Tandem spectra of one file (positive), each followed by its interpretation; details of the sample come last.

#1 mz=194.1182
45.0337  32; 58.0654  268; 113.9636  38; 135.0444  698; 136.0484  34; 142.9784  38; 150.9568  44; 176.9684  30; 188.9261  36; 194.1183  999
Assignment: Composition C11H16NO2+; not identified further. Estimated probability 0.98. It comes off at 2.0 min. Energy setting: 30.
Possible structures for C11H15NO2 [M+H]+ (probability): 1,3-Benzodioxolylbutanamine, CCC(N)Cc1ccc2c(c1)OCO2 11%; none of these 89%
Peaks: 45.0337 = C2H5O+; 58.0654 = C3H8N+; 135.0444 = C8H7O2+; 194.1183 = C11H16NO2+ (precursor)

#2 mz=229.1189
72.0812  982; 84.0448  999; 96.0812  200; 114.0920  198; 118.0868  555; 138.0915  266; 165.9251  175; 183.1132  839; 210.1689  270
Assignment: Composition C10H17N2O4+; not identified further. Likely class: Carboxylic acids and derivatives. Estimated probability 1.00. It comes off at 2.0 min. Energy setting: 30.
Possible structures for C10H16N2O4 [M+H]+ (probability): Pyroglutamylvaline, CC(C)C(NC(=O)C1CCC(=O)N1)C(=O)O 29%; 3-(3,6-dioxo-5-propan-2-ylpiperazin-2-yl)propanoic acid, CC(C)C1NC(=O)C(CCC(=O)O)NC1=O 7%; none of these 64%
Peaks: 72.0812 = C4H10N+; 84.0448 = C4H6NO+; 96.0812 = C6H10N+; 114.0920 = C6H12NO+; 118.0868 = C5H12NO2+; 138.0915 = C8H12NO+; 183.1132 = C9H15N2O2+

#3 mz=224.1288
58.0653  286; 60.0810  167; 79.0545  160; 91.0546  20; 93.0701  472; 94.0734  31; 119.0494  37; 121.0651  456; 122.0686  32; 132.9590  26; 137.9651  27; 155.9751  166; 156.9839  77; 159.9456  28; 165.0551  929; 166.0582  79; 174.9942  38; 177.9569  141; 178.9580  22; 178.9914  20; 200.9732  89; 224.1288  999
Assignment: Composition C12H18NO3+; not identified further. Estimated probability 1.00. It comes off at 2.2 min. Energy setting: 30.
Peaks: 58.0653 = C3H8N+; 60.0810 = C3H10N+; 79.0545 = C6H7+; 93.0701 = C7H9+; 121.0651 = C8H9O+; 165.0551 = C9H9O3+; 224.1288 = C12H18NO3+ (precursor)

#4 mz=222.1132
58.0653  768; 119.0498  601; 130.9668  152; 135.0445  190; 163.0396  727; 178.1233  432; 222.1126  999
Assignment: Composition C12H16NO3+; not identified further. Estimated probability 1.00. It comes off at 2.3 min. Energy setting: 30.
Possible structures for C12H16NO3 [M]+ (probability): C[N+](C)(C)CC(=O)c1ccc(C(=O)O)cc1 (in silico) 9%; C[N+](C)(C)C(C(=O)O)C(=O)c1ccccc1 (in silico) 7%; none of these 84%
Peaks: 58.0653 = C3H8N+; 119.0498 = C8H7O+; 135.0445 = C8H7O2+; 163.0396 = C9H7O3+; 178.1233 = C11H16NO+; 222.1126 = C12H16NO3+ (precursor)

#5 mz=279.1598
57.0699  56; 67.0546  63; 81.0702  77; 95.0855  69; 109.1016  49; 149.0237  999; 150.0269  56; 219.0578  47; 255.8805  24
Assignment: C16H22O4, [M+H]+: Dibutyl phthalate or an isomer (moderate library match). CCCCOC(=O)c1ccccc1C(=O)OCCCC Ambiguous: Diisobutyl phthalate (CC(C)COC(=O)c1ccccc1C(=O)OCC(C)C) fits too. Class: Benzenoids > Benzene and substituted derivatives. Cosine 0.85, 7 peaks. It comes off at 2.3 min. Energy setting: 30.
Peaks: 57.0699 = C4H9+; 67.0546 = C5H7+; 81.0702 = C6H9+; 95.0855 = C7H11+; 109.1016 = C8H13+; 149.0237 = C8H5O3+

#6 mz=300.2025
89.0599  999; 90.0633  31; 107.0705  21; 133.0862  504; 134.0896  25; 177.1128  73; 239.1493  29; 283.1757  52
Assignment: [M+NH4]+ of C12H26O7. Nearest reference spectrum Hexaethylene glycol, OCCOCCOCCOCCOCCOCCO; the fit is partial, so an isomer is as likely. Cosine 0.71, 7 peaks. It comes off at 2.4 min. Energy setting: 30.
Peaks: 89.0599 = C4H9O2+; 133.0862 = C6H13O3+

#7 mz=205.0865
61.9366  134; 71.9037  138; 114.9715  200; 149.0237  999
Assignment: Composition C12H13O3+; not identified further. Estimated probability 0.95. It comes off at 2.6 min. Energy setting: 30.
Possible structures for C12H14O4 [M+H-H2O]+ (probability): Monobutyl phthalate, CCCCOC(=O)c1ccccc1C(=O)O 14%; none of these 86%
Peaks: 149.0237 = C8H5O3+

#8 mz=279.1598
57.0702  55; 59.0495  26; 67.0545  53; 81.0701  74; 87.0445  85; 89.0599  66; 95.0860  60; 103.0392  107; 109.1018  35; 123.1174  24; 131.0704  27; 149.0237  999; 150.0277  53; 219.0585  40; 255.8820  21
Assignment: Level 3: C16H22O4 | [M+H]+ | Dibutyl phthalate or isomer | CCCCOC(=O)c1ccccc1C(=O)OCCCC The isomer Diisobutyl phthalate (CC(C)COC(=O)c1ccccc1C(=O)OCC(C)C) fits about as well. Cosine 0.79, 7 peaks. It comes off at 2.7 min. Energy setting: 30.
Peaks: 57.0702 = C4H9+; 67.0545 = C5H7+; 81.0701 = C6H9+; 95.0860 = C7H11+; 109.1018 = C8H13+; 123.1174 = C9H15+; 149.0237 = C8H5O3+

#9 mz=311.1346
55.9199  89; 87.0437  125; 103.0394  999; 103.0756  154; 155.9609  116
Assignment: Composition C12H23O9+; not identified further. Estimated probability 0.96. It comes off at 3.0 min. Energy setting: 30.
Peaks: 87.0437 = C4H7O2+; 103.0394 = C4H7O3+; 103.0756 = C5H11O2+

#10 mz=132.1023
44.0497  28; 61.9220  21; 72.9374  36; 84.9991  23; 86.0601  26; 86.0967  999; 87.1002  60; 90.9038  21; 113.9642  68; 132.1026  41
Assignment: Ion C6H14NO2+, likely [M+H]+ of C6H13NO2; structure open. Likely class: Carboxylic acids and derivatives. Estimated probability 0.97. It comes off at 3.1 min. Energy setting: 30.
Possible structures for C6H13NO2 [M+H]+ (probability): 2-(propylamino)propanoic acid, CCCNC(C)C(=O)O 5%; Leucine, CC(C)CC(N)C(=O)O 5%; none of these 90%
Peaks: 86.0967 = C5H12N+; 132.1026 = C6H14NO2+ (precursor)

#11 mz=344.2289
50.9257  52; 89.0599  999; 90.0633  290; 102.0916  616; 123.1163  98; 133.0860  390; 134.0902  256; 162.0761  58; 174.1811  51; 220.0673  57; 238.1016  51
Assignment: Composition C14H34NO8+; not identified further. Estimated probability 0.98. It comes off at 3.4 min. Energy setting: 30.
Peaks: 89.0599 = C4H9O2+; 123.1163 = C9H15+; 133.0860 = C6H13O3+; 162.0761 = C6H12NO4+

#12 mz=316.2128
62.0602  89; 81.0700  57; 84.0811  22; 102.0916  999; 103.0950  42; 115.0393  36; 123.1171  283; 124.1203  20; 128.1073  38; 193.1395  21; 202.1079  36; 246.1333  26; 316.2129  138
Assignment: Ion C16H30NO5+, likely [M+H]+ of C16H29NO5; structure open. Likely class: Fatty Acyls. Estimated probability 0.90. It comes off at 3.4 min. Energy setting: 30.
Possible structures for C16H29NO5 [M+H]+ (probability): COC(=O)CCC(=O)OCCN1C(C)(C)CC(O)CC1(C)C 11%; CC1(C)CC(OC(=O)CCCC(=O)O)CC(C)(C)N1CCO (in silico) 3%; COC(=O)CCC(=O)OC1CC(C)(C)N(CCO)C(C)(C)C1 (in silico) 3%; none of these 83%
Peaks: 62.0602 = C2H8NO+; 81.0700 = C6H9+; 102.0916 = C5H12NO+; 123.1171 = C9H15+; 316.2129 = C16H30NO5+ (precursor)

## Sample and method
Mass spectrometer: Thermo Orbitrap Exploris 120
Study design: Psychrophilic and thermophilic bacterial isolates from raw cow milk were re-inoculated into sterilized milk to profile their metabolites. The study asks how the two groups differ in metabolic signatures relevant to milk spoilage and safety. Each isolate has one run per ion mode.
This injection: strain: isolate FR1; method: positive ion mode; group: thermophile; treatment: thermophilic isolate inoculated, 55 C for 48 hours; material: sterilized milk culture
Project: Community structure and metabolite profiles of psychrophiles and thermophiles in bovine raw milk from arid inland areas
